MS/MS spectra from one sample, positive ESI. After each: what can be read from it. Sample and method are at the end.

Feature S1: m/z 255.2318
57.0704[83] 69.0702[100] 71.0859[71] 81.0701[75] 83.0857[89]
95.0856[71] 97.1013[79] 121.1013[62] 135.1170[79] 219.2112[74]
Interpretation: Putatively 16-hydroxypalmitic acid (C16H32O3, [M+H-H2O]+): O=C(O)CCCCCCCCCCCCCCCO The spectrum does not place double bonds or branches. Observed at 4.2 min.
Peaks: 219.2112 C16H27+ | 135.1170 C10H15+ | 121.1013 C9H13+ | 97.1013 C7H13+ | 95.0856 C7H11+ | 83.0857 C6H11+ | 81.0701 C6H9+ | 71.0859 C5H11+ | 69.0702 C5H9+ | 57.0704 C4H9+

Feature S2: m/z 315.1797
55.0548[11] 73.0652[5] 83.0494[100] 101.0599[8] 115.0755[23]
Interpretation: Ion C16H27O6+, likely [M+H]+ of C16H26O6; structure open. This ion alone may not settle the call. Confidence 0.92. Observed at 4.2 min.
Peaks: 115.0755 C6H11O2+ | 101.0599 C5H9O2+ | 83.0494 C5H7O+ | 73.0652 C4H9O+ | 55.0548 C4H7+

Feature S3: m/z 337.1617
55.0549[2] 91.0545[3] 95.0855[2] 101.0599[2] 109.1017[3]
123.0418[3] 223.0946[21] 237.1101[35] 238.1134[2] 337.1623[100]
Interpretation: Ion C16H26NaO6+, likely [M+Na]+ of C16H26O6; structure open. Confidence 0.99. Observed at 4.3 min.
Peaks: 337.1623 precursor | 237.1101 C11H18NaO4+ | 223.0946 C10H16NaO4+ | 123.0418 C5H8NaO2+ | 109.1017 C8H13+ | 101.0599 C5H9O2+ | 95.0855 C7H11+ | 91.0545 C7H7+ | 55.0549 C4H7+
Candidates for C16H26O6 [M+Na]+, with the chance of each: CC(C)CC1OC(=O)C(C(C)C)OC(=O)C(C(C)C)OC1=O (in silico) (0.16) | other (0.84)

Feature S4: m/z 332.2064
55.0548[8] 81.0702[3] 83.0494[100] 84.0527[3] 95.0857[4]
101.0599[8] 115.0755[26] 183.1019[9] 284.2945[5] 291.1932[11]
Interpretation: Ion C16H30NO6+, likely [M+NH4]+ of C16H26O6; structure open. This ion alone may not settle the call. Confidence 0.92. Observed at 4.3 min.
Peaks: 183.1019 C10H15O3+ | 115.0755 C6H11O2+ | 101.0599 C5H9O2+ | 95.0857 C7H11+ | 83.0494 C5H7O+ | 55.0548 C4H7+

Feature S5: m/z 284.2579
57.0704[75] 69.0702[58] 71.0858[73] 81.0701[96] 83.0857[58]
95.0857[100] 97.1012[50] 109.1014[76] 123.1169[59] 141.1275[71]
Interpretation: Ion formula C17H34NO2+; adduct and structure open. Confidence 0.99. Observed at 4.3 min.
Peaks: 141.1275 C9H17O+ | 123.1169 C9H15+ | 109.1014 C8H13+ | 97.1012 C7H13+ | 95.0857 C7H11+ | 83.0857 C6H11+ | 81.0701 C6H9+ | 71.0858 C5H11+ | 69.0702 C5H9+ | 57.0704 C4H9+

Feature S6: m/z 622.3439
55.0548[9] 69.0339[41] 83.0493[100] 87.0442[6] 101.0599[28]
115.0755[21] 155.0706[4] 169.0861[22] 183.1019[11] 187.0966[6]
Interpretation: Ion C29H52NO13+, likely [M+NH4]+ of C29H48O13; structure open. Confidence 0.96. Observed at 4.4 min.
Peaks: 187.0966 C9H15O4+ | 183.1019 C10H15O3+ | 169.0861 C9H13O3+ | 115.0755 C6H11O2+ | 101.0599 C5H9O2+ | 87.0442 C4H7O2+ | 83.0493 C5H7O+ | 69.0339 C4H5O+ | 55.0548 C4H7+

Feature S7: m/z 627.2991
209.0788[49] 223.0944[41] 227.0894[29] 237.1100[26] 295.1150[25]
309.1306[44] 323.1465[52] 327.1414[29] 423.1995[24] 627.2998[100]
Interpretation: Ion C29H48NaO13+, likely [M+Na]+ of C29H48O13; structure open. Confidence 0.92. Observed at 4.4 min.
Peaks: 627.2998 precursor | 423.1995 C20H32NaO8+ | 327.1414 C14H24NaO7+ | 323.1465 C15H24NaO6+ | 309.1306 C14H22NaO6+ | 295.1150 C13H20NaO6+ | 237.1100 C11H18NaO4+ | 227.0894 C9H16NaO5+ | 223.0944 C10H16NaO4+ | 209.0788 C9H14NaO4+

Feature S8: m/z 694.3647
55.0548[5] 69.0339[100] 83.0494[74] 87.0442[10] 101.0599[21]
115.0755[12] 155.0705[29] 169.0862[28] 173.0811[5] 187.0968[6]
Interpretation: Ion C32H56NO15+, likely [M+NH4]+ of C32H52O15; structure open. Confidence 0.98. Observed at 4.4 min.
Peaks: 187.0968 C9H15O4+ | 173.0811 C8H13O4+ | 169.0862 C9H13O3+ | 155.0705 C8H11O3+ | 115.0755 C6H11O2+ | 101.0599 C5H9O2+ | 87.0442 C4H7O2+ | 83.0494 C5H7O+ | 69.0339 C4H5O+ | 55.0548 C4H7+

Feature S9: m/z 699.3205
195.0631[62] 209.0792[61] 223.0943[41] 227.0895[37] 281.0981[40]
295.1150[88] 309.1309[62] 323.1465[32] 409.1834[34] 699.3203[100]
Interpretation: Ion C32H52NaO15+, likely [M+Na]+ of C32H52O15; structure open. Confidence 0.93. Observed at 4.4 min.
Peaks: 699.3203 precursor | 409.1834 C19H30NaO8+ | 323.1465 C15H24NaO6+ | 309.1309 C14H22NaO6+ | 295.1150 C13H20NaO6+ | 281.0981 C21H13O+ | 227.0895 C9H16NaO5+ | 223.0943 C10H16NaO4+ | 209.0792 C9H14NaO4+ | 195.0631 C8H12NaO4+

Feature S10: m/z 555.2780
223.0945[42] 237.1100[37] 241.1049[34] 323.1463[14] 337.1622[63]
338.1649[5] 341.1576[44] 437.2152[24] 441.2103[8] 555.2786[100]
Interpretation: Ion C26H44NaO11+, likely [M+Na]+ of C26H44O11; structure open. Confidence 0.99. Observed at 4.4 min.
Peaks: 555.2786 precursor | 341.1576 C15H26NaO7+ | 337.1622 C16H26NaO6+ | 323.1463 C15H24NaO6+ | 241.1049 C10H18NaO5+ | 237.1100 C11H18NaO4+ | 223.0945 C10H16NaO4+

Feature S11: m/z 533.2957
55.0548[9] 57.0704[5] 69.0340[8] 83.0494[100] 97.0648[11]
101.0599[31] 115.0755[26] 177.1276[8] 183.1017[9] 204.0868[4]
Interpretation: Ion formula C26H45O11+; adduct and structure open. Confidence 0.95. Observed at 4.4 min.
Peaks: 183.1017 C10H15O3+ | 177.1276 C12H17O+ | 115.0755 C6H11O2+ | 101.0599 C5H9O2+ | 97.0648 C6H9O+ | 83.0494 C5H7O+ | 69.0340 C4H5O+ | 57.0704 C4H9+ | 55.0548 C4H7+

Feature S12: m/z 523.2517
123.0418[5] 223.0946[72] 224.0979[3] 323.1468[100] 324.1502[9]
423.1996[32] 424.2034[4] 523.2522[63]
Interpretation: Ion C25H40NaO10+, likely [M+Na]+ of C25H40O10; structure open. Confidence 0.97. Observed at 4.5 min.
Peaks: 523.2522 precursor | 323.1468 C15H24NaO6+ | 223.0946 C10H16NaO4+ | 123.0418 C5H8NaO2+
Candidates for C25H40O10 [M+Na]+, with the chance of each: CCC1CC(=O)OC(CC)CC(=O)OC(CC)CC(=O)OC(CC)CC(=O)OC(CC)CC(=O)O1 (0.13) | CC1OC(=O)C(C)C(C)OC(=O)C(C)C(C)OC(=O)C(C)C(C)OC(=O)C(C)C(C)OC(=O)C1C (in silico) (0.05) | CCCC1OC(=O)C(CCC)OC(=O)C(CCC)OC(=O)C(CCC)OC(=O)C(CCC)OC1=O (in silico) (0.03) | other (0.79)

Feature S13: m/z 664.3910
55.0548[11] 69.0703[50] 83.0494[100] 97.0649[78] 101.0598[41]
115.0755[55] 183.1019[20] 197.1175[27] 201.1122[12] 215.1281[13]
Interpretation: Ion C32H58NO13+, likely [M+NH4]+ of C32H54O13; structure open. Confidence 0.93. Observed at 4.5 min.
Peaks: 215.1281 C11H19O4+ | 201.1122 C10H17O4+ | 197.1175 C11H17O3+ | 183.1019 C10H15O3+ | 115.0755 C6H11O2+ | 101.0598 C5H9O2+ | 97.0649 C6H9O+ | 83.0494 C5H7O+ | 69.0703 C5H9+ | 55.0548 C4H7+

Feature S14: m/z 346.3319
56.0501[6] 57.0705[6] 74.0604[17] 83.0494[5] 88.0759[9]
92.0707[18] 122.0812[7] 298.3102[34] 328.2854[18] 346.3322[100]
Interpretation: Ion formula C20H44NO3+; adduct and structure open. Confidence 0.97. Observed at 4.5 min.
Peaks: 346.3322 precursor | 298.3102 C19H40NO+ | 122.0812 C4H12NO3+ | 92.0707 C3H10NO2+ | 88.0759 C4H10NO+ | 83.0494 C5H7O+ | 74.0604 C3H8NO+ | 57.0705 C4H9+ | 56.0501 C3H6N+
Candidates, with the chance of each: N,N-bis(2-hydroxyethyl)hexadecan-1-amine oxide, CCCCCCCCCCCCCCCC[N+]([O-])(CCO)CCO as [M+H]+ (0.07) | CCCCCCCCCCCCCCCC[N+](CO)(CO)CCO as [M]+ (in silico) (0.03) | other (0.90)

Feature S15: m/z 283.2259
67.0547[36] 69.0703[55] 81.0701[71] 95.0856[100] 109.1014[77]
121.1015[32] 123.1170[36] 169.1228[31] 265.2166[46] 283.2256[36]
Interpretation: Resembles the [M+H]+ spectrum of FA 16:1 (m/z 255.2319); the precursor differs by +CO. Likely C17H30O3, observed as [M+H]+. The scaffold is a hypothesis. Observed at 4.5 min.
Peaks: 283.2256 precursor | 265.2166 C17H29O2+ | 169.1228 C10H17O2+ | 123.1170 C9H15+ | 121.1015 C9H13+ | 109.1014 C8H13+ | 95.0856 C7H11+ | 81.0701 C6H9+ | 69.0703 C5H9+ | 67.0547 C5H7+

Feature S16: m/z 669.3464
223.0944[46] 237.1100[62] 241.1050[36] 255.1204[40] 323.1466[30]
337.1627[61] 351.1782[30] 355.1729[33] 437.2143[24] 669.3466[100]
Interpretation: Ion C32H54NaO13+, likely [M+Na]+ of C32H54O13; structure open. Confidence 0.94. Observed at 4.5 min.
Peaks: 669.3466 precursor | 437.2143 C21H34NaO8+ | 355.1729 C16H28NaO7+ | 351.1782 C17H28NaO6+ | 337.1627 C16H26NaO6+ | 323.1466 C15H24NaO6+ | 255.1204 C11H20NaO5+ | 241.1050 C10H18NaO5+ | 237.1100 C11H18NaO4+ | 223.0944 C10H16NaO4+

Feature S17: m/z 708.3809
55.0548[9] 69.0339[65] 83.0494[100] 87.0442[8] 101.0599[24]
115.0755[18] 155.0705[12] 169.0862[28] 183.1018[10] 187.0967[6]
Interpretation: Ion C33H58NO15+, likely [M+NH4]+ of C33H54O15; structure open. Likely class: Carboxylic acids and derivatives. Confidence 0.98. Observed at 4.5 min.
Peaks: 187.0967 C9H15O4+ | 183.1018 C10H15O3+ | 169.0862 C9H13O3+ | 155.0705 C8H11O3+ | 115.0755 C6H11O2+ | 101.0599 C5H9O2+ | 87.0442 C4H7O2+ | 83.0494 C5H7O+ | 69.0339 C4H5O+ | 55.0548 C4H7+

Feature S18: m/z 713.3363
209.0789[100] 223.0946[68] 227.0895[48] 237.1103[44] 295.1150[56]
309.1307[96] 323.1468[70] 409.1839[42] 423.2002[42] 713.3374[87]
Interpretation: Ion C33H54NaO15+, likely [M+Na]+ of C33H54O15; structure open. This ion alone may not settle the call. Confidence 0.92. Observed at 4.5 min.
Peaks: 713.3374 precursor | 409.1839 C19H30NaO8+ | 323.1468 C15H24NaO6+ | 309.1307 C14H22NaO6+ | 295.1150 C13H20NaO6+ | 237.1103 C11H18NaO4+ | 227.0895 C9H16NaO5+ | 223.0946 C10H16NaO4+ | 209.0789 C9H14NaO4+

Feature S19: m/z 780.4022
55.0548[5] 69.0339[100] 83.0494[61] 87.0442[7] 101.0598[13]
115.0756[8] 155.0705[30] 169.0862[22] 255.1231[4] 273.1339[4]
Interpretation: Ion C36H62NO17+, likely [M+NH4]+ of C36H58O17; structure open. Confidence 0.94. Observed at 4.5 min.
Peaks: 255.1231 C13H19O5+ | 169.0862 C9H13O3+ | 155.0705 C8H11O3+ | 115.0756 C6H11O2+ | 101.0598 C5H9O2+ | 87.0442 C4H7O2+ | 83.0494 C5H7O+ | 69.0339 C4H5O+ | 55.0548 C4H7+

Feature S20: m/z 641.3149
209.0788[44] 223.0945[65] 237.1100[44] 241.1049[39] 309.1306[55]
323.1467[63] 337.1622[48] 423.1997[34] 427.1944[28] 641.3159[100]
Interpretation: Ion C30H50NaO13+, likely [M+Na]+ of C30H50O13; structure open. Confidence 0.95. Observed at 4.5 min.
Peaks: 641.3159 precursor | 427.1944 C19H32NaO9+ | 337.1622 C16H26NaO6+ | 323.1467 C15H24NaO6+ | 309.1306 C14H22NaO6+ | 241.1049 C10H18NaO5+ | 237.1100 C11H18NaO4+ | 223.0945 C10H16NaO4+ | 209.0788 C9H14NaO4+

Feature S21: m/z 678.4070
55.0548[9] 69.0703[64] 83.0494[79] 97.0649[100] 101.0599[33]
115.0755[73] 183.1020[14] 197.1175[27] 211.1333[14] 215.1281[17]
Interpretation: Ion C33H60NO13+, likely [M+NH4]+ of C33H56O13; structure open. Confidence 0.95. Observed at 4.6 min.
Peaks: 215.1281 C11H19O4+ | 211.1333 C12H19O3+ | 197.1175 C11H17O3+ | 183.1020 C10H15O3+ | 115.0755 C6H11O2+ | 101.0599 C5H9O2+ | 97.0649 C6H9O+ | 83.0494 C5H7O+ | 69.0703 C5H9+ | 55.0548 C4H7+

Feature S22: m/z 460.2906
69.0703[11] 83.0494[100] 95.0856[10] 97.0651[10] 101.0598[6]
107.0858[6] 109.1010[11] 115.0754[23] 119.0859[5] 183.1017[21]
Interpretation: Ion C23H42NO8+, likely [M+NH4]+ of C23H38O8; structure open. Confidence 0.90. Observed at 4.6 min.
Peaks: 183.1017 C10H15O3+ | 119.0859 C9H11+ | 115.0754 C6H11O2+ | 109.1010 C8H13+ | 107.0858 C8H11+ | 101.0598 C5H9O2+ | 97.0651 C6H9O+ | 95.0856 C7H11+ | 83.0494 C5H7O+ | 69.0703 C5H9+

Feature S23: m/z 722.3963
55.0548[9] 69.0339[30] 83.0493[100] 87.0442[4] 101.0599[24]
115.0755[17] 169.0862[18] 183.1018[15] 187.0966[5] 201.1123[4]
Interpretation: Ion C34H60NO15+, likely [M+NH4]+ of C34H56O15; structure open. Likely class: Carboxylic acids and derivatives. Confidence 0.93. Observed at 4.6 min.
Peaks: 187.0966 C9H15O4+ | 183.1018 C10H15O3+ | 169.0862 C9H13O3+ | 115.0755 C6H11O2+ | 101.0599 C5H9O2+ | 83.0493 C5H7O+ | 69.0339 C4H5O+ | 55.0548 C4H7+

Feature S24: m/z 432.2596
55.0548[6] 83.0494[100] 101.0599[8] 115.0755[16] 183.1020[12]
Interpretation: Ion C21H38NO8+, likely [M+NH4]+ of C21H34O8; structure open. Confidence 0.96. Observed at 4.7 min.
Peaks: 183.1020 C10H15O3+ | 115.0755 C6H11O2+ | 101.0599 C5H9O2+ | 83.0494 C5H7O+ | 55.0548 C4H7+

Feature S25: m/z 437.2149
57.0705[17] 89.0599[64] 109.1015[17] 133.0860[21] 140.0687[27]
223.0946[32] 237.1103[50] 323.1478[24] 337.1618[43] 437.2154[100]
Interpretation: Ion C21H34NaO8+, likely [M+Na]+ of C21H34O8; structure open. Confidence 0.91. Observed at 4.7 min.
Peaks: 437.2154 precursor | 337.1618 C16H26NaO6+ | 237.1103 C11H18NaO4+ | 223.0946 C10H16NaO4+ | 133.0860 C6H13O3+ | 109.1015 C8H13+ | 89.0599 C4H9O2+ | 57.0705 C4H9+
Candidates for C21H34O8 [M+Na]+, with the chance of each: CC(C)CC1OC(=O)C(C(C)C)OC(=O)C(C(C)C)OC(=O)C(C(C)C)OC1=O (in silico) (0.20) | other (0.80)

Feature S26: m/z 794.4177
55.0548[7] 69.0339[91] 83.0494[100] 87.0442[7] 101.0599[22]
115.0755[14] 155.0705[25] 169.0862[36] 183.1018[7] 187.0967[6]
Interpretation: Ion C37H64NO17+, likely [M+NH4]+ of C37H60O17; structure open. Confidence 0.96. Observed at 4.7 min.
Peaks: 187.0967 C9H15O4+ | 183.1018 C10H15O3+ | 169.0862 C9H13O3+ | 155.0705 C8H11O3+ | 115.0755 C6H11O2+ | 101.0599 C5H9O2+ | 87.0442 C4H7O2+ | 83.0494 C5H7O+ | 69.0339 C4H5O+ | 55.0548 C4H7+

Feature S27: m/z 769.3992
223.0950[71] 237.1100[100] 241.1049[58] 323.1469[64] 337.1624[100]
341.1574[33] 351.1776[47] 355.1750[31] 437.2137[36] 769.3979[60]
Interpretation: Not annotated. Observed at 4.7 min.

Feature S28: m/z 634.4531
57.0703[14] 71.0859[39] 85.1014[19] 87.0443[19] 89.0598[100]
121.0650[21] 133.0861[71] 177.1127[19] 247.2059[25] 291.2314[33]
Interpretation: Ion formula C33H64NO10+; adduct and structure open. Confidence 1.00. Observed at 4.7 min.
Peaks: 291.2314 C19H31O2+ | 247.2059 C17H27O+ | 177.1127 C8H17O4+ | 133.0861 C6H13O3+ | 121.0650 C8H9O+ | 89.0598 C4H9O2+ | 87.0443 C4H7O2+ | 85.1014 C6H13+ | 71.0859 C5H11+ | 57.0703 C4H9+

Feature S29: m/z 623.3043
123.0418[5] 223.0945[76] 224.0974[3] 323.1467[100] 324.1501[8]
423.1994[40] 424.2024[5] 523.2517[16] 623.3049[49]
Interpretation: Ion formula C30H48NaO12+; adduct and structure open. Confidence 0.94. Observed at 4.8 min.
Peaks: 623.3049 precursor | 423.1994 C20H32NaO8+ | 323.1467 C15H24NaO6+ | 223.0945 C10H16NaO4+ | 123.0418 C5H8NaO2+

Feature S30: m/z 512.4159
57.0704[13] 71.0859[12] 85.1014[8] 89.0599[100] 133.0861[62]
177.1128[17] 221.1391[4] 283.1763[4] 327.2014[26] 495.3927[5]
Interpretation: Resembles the [M+NH4]+ spectrum of Polidocanol (CCCCCCCCCCCCOCCOCCOCCOCCOCCOCCOCCOCCOCCO, m/z 600.4681); the precursor differs by -C4H8O2. That gives C26H54O8 ([M+NH4]+). Treat the relationship as a lead only. Observed at 4.8 min.
Peaks: 495.3927 C26H55O8+ | 327.2014 C14H31O8+ | 283.1763 C12H27O7+ | 221.1391 C10H21O5+ | 177.1128 C8H17O4+ | 133.0861 C6H13O3+ | 89.0599 C4H9O2+ | 85.1014 C6H13+ | 71.0859 C5H11+ | 57.0704 C4H9+

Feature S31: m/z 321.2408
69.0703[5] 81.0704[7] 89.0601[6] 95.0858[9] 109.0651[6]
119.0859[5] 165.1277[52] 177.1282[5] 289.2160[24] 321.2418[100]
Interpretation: Ion formula C18H34NaO3+; adduct and structure open. This ion alone may not settle the call. Confidence 0.92. Observed at 4.9 min.
Peaks: 321.2418 precursor | 165.1277 C11H17O+ | 119.0859 C9H11+ | 109.0651 C7H9O+ | 95.0858 C7H11+ | 81.0704 C6H9+ | 69.0703 C5H9+

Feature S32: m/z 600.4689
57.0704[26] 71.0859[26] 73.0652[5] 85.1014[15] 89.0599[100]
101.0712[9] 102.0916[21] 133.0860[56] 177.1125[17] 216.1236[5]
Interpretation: Ion formula C30H66NO10+; adduct and structure open. Confidence 1.00. Observed at 4.9 min.
Peaks: 216.1236 C10H18NO4+ | 177.1125 C8H17O4+ | 133.0860 C6H13O3+ | 89.0599 C4H9O2+ | 85.1014 C6H13+ | 73.0652 C4H9O+ | 71.0859 C5H11+ | 57.0704 C4H9+

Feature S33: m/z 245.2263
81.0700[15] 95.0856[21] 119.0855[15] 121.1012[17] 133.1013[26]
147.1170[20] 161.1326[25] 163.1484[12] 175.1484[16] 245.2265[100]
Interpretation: Ion formula C18H29+; adduct and structure open. Confidence 1.00. Observed at 5.0 min.
Peaks: 245.2265 precursor | 175.1484 C13H19+ | 163.1484 C12H19+ | 161.1326 C12H17+ | 147.1170 C11H15+ | 133.1013 C10H13+ | 121.1012 C9H13+ | 119.0855 C9H11+ | 95.0856 C7H11+ | 81.0700 C6H9+

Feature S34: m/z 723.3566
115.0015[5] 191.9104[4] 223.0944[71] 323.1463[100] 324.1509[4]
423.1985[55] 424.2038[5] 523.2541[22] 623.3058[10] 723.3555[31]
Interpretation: Ion C35H56NaO14+, likely [M+Na]+ of C35H56O14; structure open. Confidence 0.95. Observed at 5.0 min.
Peaks: 723.3555 precursor | 423.1985 C20H32NaO8+ | 323.1463 C15H24NaO6+ | 223.0944 C10H16NaO4+
Candidates for C35H56O14 [M+Na]+, with the chance of each: CCC1CC(=O)OC(CC)CC(=O)OC(CC)CC(=O)OC(CC)CC(=O)OC(CC)CC(=O)OC(CC)CC(=O)OC(CC)CC(=O)O1 (0.35) | CC(C)C1OC(=O)C(C(C)C)OC(=O)C(C(C)C)OC(=O)C(C(C)C)OC(=O)C(C(C)C)OC(=O)C(C(C)C)OC(=O)C(C(C)C)OC1=O (in silico) (0.04) | other (0.61)

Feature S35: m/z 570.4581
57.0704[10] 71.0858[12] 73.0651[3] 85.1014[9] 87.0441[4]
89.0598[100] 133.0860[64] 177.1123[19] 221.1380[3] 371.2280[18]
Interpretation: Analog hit: Polidocanol | CCCCCCCCCCCCOCCOCCOCCOCCOCCOCCOCCOCCOCCO | [M+NH4]+ | delta -30.0106 | -CH2O. That gives C29H60O9 ([M+NH4]+). The scaffold is a hypothesis. Observed at 5.1 min.
Peaks: 221.1380 C10H21O5+ | 177.1123 C8H17O4+ | 133.0860 C6H13O3+ | 89.0598 C4H9O2+ | 87.0441 C4H7O2+ | 85.1014 C6H13+ | 73.0651 C4H9O+ | 71.0858 C5H11+ | 57.0704 C4H9+

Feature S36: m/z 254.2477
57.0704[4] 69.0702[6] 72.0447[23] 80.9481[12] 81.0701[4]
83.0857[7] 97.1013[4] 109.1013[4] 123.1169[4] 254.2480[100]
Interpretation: Ion formula C16H32NO+; adduct and structure open. Confidence 0.98. Observed at 5.2 min.
Peaks: 254.2480 precursor | 123.1169 C9H15+ | 109.1013 C8H13+ | 97.1013 C7H13+ | 83.0857 C6H11+ | 81.0701 C6H9+ | 72.0447 C3H6NO+ | 69.0702 C5H9+ | 57.0704 C4H9+

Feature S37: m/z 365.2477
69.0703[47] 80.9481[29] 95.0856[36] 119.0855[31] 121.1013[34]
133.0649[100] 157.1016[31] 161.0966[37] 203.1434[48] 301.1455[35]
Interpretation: Ion C25H33O2+, likely [M+H]+ of C25H32O2; structure open. Confidence 0.94. Observed at 5.2 min.
Peaks: 203.1434 C14H19O+ | 161.0966 C11H13O+ | 157.1016 C12H13+ | 133.0649 C9H9O+ | 121.1013 C9H13+ | 119.0855 C9H11+ | 95.0856 C7H11+ | 69.0703 C5H9+
Candidates for C25H32O2 [M+H]+, with the chance of each: CC(C=O)=CC=CC=C(C)C=CC=C(C)C=CC1=C(C)C(=O)CCC1(C)C (in silico) (0.09) | CC(C=CC1=C(O)CCCC1(C)C)=CC=CC(C)=Cc1ccc(O)c(C)c1 (0.04) | other (0.87)

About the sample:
Source given for the study: environmental samples
Instrument: Q Exactive
Preparation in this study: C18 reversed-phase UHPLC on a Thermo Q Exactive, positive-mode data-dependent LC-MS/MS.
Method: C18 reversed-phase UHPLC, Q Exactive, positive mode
Project: EMP 500 Metabolomics
Keywords: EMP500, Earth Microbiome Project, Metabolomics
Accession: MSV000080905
